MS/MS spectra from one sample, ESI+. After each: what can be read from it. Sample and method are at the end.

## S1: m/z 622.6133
• mass: 95.0851; i: 0.130; label: C7H11+
• mass: 133.1014; i: 0.146; label: C10H13+
• mass: 143.0862; i: 0.154; label: C11H11+
• mass: 243.1741; i: 0.112
• mass: 251.2627; i: 0.118
• mass: 252.2679; i: 0.203; label: C17H34N+
• mass: 264.2684; i: 1.000; label: C18H34N+
• mass: 265.2738; i: 0.360
• mass: 270.0796; i: 0.126
• mass: 282.2782; i: 0.215; label: C18H36NO+
• mass: 282.3138; i: 0.122; label: C19H40N+
• mass: 323.1920; i: 0.116
• mass: 336.2872; i: 0.128; label: C21H38NO2+
• mass: 337.8345; i: 0.120
• mass: 494.5478; i: 0.116
• mass: 525.1420; i: 0.120
• mass: 575.6105; i: 0.114
• mass: 619.5753; i: 0.126
Assignment: Cer 18:1;O2/22:0, C40H79NO3, [M+H]+; ceramide by its class-specific fragments. Retention time: 10.0 min.

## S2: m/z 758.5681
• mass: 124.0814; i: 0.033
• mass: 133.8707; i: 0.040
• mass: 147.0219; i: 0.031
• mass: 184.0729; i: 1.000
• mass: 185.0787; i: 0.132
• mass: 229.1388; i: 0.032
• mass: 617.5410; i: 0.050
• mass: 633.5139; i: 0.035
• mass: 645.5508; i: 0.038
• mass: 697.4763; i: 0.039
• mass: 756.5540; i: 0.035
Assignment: Level 3: PC 34:2 | C42H80NO8P | [M+H]+. Only the total of carbons and double bonds is known. Retention time: 11.7 min.

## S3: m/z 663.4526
• mass: 210.0518; i: 0.047
• mass: 383.1478; i: 0.048
• mass: 399.3453; i: 0.052
• mass: 419.2384; i: 0.073
• mass: 439.2037; i: 0.172; label: C26H32O4P+
• mass: 440.2045; i: 0.049
• mass: 495.2651; i: 1.000; label: C30H40O4P+
• mass: 496.2686; i: 0.321
• mass: 497.2762; i: 0.062; label: C30H42O4P+
• mass: 551.3291; i: 0.803; label: C34H48O4P+
• mass: 552.3334; i: 0.432
• mass: 553.3379; i: 0.072
• mass: 607.3902; i: 0.460; label: C38H56O4P+ loss of C4H8
• mass: 608.3925; i: 0.276
• mass: 609.3935; i: 0.065
• mass: 660.6254; i: 0.080
• mass: 661.6415; i: 0.051
• mass: 663.4554; i: 0.185; label: precursor
Assignment: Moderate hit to Tris(2,4-di-tert-butylphenyl)phosphate, CC(C)(C)c1ccc(OP(=O)(Oc2ccc(C(C)(C)C)cc2C(C)(C)C)Oc2ccc(C(C)(C)C)cc2C(C)(C)C)c(C(C)(C)C)c1; C42H63O4P as [M+H]+. The formula is firmer than the structure. Belongs to Organic phosphoric acids and derivatives. Retention time: 13.0 min.

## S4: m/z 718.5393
• mass: 107.0835; i: 0.102
• mass: 109.0975; i: 0.089
• mass: 132.1079; i: 0.093
• mass: 139.1473; i: 0.090; label: C10H19+
• mass: 167.1063; i: 0.106; label: C10H15O2+
• mass: 184.0734; i: 1.000
• mass: 185.0798; i: 0.110; label: C9H13O4+
• mass: 239.2409; i: 0.222
• mass: 266.2545; i: 0.093
• mass: 309.3001; i: 0.137
• mass: 334.1179; i: 0.090
• mass: 575.5060; i: 0.227; label: C37H67O4+
• mass: 576.5154; i: 0.094
• mass: 577.5179; i: 0.771; label: C37H69O4+
• mass: 578.5250; i: 0.232; label: C33H73NO4P+
• mass: 578.5967; i: 0.107
• mass: 579.5305; i: 0.112
• mass: 605.5504; i: 0.122
Assignment: Ion formula C39H77NO8P+; adduct and structure open. Likely class: Glycerophospholipids. Retention time: 10.2 min.

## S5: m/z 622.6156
• mass: 86.0931; i: 0.094
• mass: 119.9971; i: 0.081
• mass: 129.8353; i: 0.082
• mass: 163.1116; i: 0.144; label: C11H15O+
• mass: 164.0848; i: 0.081
• mass: 212.2157; i: 0.082
• mass: 232.9464; i: 0.082
• mass: 239.1488; i: 0.090
• mass: 247.2457; i: 0.147
• mass: 250.2586; i: 0.082
• mass: 252.2722; i: 0.171
• mass: 264.2687; i: 1.000; label: C18H34N+
• mass: 265.2725; i: 0.324
• mass: 265.3117; i: 0.086
• mass: 282.2763; i: 0.307; label: C18H36NO+
• mass: 283.2815; i: 0.093
• mass: 309.2038; i: 0.090
• mass: 381.3329; i: 0.076; label: C24H45O3+
Assignment: Cer 18:1;O2/22:0, C40H79NO3, [M+H]+; ceramide by its class-specific fragments. Double-bond positions are not determined. Retention time: 10.1 min.

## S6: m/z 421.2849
• mass: 128.0789; i: 0.047
• mass: 223.0836; i: 0.125
• mass: 224.0835; i: 0.044
• mass: 225.0707; i: 0.070
• mass: 238.0743; i: 0.059
• mass: 249.0866; i: 0.052
• mass: 251.0811; i: 1.000; label: C15H11N2O2+
• mass: 251.1300; i: 0.050
• mass: 252.0815; i: 0.231
• mass: 254.0872; i: 0.045
• mass: 308.1520; i: 0.080
• mass: 309.1614; i: 0.082; label: C19H21N2O2+
• mass: 321.1508; i: 0.056
• mass: 323.1667; i: 0.046
• mass: 350.1973; i: 0.206
• mass: 351.2045; i: 0.098; label: C22H27N2O2+ loss of C5H10
• mass: 408.4421; i: 0.045
• mass: 421.2804; i: 0.079; label: precursor
Assignment: Ion C27H37N2O2+, likely [M+H]+ of C27H36N2O2; structure open. Likely class: Anthracenes. Retention time: 10.3 min.
Chance of each structure for C27H36N2O2 [M+H]+: CCCCCCCCNc1ccc(NCCCCC)c2c1C(=O)c1ccccc1C2=O (in silico): 12% | 1-(2-ethylhexylamino)-4-(pentylamino)anthracene-9,10-dione, CCCCCNc1ccc(NCC(CC)CCCC)c2c1C(=O)c1ccccc1C2=O: 9% | none of these: 79%

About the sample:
Species named by the depositors: Homo sapiens
Mass spectrometer: maXis
Preparation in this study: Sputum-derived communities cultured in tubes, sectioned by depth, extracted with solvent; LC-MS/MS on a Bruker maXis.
Treatment: tobramycin
Material: sputum culture section
Study: 3D WinCF Tubes
Keywords: cystic fibrosis
